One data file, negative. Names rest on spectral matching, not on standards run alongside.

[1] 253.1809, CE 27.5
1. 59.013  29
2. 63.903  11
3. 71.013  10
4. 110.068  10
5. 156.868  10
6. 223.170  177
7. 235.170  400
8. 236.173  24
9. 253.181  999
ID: Ion C15H25O3-, likely [M-H]- of C15H26O3; structure open.

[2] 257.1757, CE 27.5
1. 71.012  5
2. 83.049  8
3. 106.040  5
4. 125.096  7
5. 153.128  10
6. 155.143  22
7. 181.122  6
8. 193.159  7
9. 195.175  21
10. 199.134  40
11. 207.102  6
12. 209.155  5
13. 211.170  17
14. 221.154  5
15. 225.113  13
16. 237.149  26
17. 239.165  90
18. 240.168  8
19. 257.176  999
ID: Ion formula C14H25O4-; adduct and structure open.

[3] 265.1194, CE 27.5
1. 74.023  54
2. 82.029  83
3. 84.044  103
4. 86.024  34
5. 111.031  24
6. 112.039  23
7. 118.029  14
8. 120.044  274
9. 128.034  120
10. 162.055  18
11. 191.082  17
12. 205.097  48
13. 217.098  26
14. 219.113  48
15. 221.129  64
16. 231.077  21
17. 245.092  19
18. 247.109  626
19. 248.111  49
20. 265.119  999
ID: Ion formula C13H17N2O4-; adduct and structure open. Likely class: Carboxylic acids and derivatives.

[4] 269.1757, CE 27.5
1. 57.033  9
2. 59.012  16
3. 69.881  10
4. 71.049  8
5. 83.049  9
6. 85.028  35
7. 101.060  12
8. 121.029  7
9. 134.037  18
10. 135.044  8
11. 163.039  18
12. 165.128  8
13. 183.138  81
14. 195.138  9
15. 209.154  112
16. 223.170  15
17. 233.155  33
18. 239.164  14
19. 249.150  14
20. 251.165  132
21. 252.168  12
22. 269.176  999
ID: Ion formula C15H25O4-; adduct and structure open.

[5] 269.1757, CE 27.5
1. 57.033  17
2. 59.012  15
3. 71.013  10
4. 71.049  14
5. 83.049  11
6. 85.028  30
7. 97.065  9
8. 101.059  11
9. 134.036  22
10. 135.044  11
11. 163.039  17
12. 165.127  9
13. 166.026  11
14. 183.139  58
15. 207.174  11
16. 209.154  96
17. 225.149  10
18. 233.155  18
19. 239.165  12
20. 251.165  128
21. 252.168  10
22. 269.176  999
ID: Ion formula C15H25O4-; adduct and structure open.

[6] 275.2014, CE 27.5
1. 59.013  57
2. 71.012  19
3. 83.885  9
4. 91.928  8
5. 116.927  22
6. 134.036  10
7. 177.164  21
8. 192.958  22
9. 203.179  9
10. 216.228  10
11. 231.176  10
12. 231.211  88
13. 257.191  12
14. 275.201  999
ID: Unknown.

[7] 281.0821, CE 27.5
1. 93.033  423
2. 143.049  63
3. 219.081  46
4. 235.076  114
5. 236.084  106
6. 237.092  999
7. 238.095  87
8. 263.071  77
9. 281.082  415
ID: Ion formula C17H13O4-; adduct and structure open. Likely class: Phenols.

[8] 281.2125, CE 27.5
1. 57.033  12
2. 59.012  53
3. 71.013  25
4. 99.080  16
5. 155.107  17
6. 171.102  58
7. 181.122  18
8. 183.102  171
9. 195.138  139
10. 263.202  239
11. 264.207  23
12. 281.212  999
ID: No annotation.

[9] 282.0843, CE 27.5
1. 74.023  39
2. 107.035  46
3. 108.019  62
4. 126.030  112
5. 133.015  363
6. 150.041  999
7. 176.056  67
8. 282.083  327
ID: Neutral formula C10H13N5O5 ([M-H]-); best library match Guanosine, SMILES Nc1nc(=O)c2ncn(C3OC(CO)C(O)C3O)c2[nH]1. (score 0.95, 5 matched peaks).

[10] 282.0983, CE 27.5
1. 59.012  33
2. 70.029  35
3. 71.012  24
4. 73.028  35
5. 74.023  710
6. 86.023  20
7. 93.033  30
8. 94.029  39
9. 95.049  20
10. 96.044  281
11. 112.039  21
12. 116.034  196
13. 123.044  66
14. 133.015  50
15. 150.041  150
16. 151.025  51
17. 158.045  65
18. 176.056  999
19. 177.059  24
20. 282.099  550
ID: No confident match or formula.

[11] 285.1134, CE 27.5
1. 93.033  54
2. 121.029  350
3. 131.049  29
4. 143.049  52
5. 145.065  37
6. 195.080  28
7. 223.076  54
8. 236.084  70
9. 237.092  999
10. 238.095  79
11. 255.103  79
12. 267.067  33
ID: Ion formula C17H17O4-; adduct and structure open.

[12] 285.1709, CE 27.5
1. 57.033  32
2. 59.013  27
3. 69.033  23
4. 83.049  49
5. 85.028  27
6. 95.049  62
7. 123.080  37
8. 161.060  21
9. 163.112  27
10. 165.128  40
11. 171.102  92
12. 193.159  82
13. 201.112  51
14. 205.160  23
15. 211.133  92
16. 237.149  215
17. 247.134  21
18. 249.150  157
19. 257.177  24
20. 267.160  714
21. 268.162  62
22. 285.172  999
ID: Ion formula C15H25O5-; adduct and structure open.

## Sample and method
Organism listed for the study: Cucurbita moschata
Mass spectrometer: Q Exactive
Title: Reference metabolome of Cucurbita moschata, several tissues, redundant spectra removed
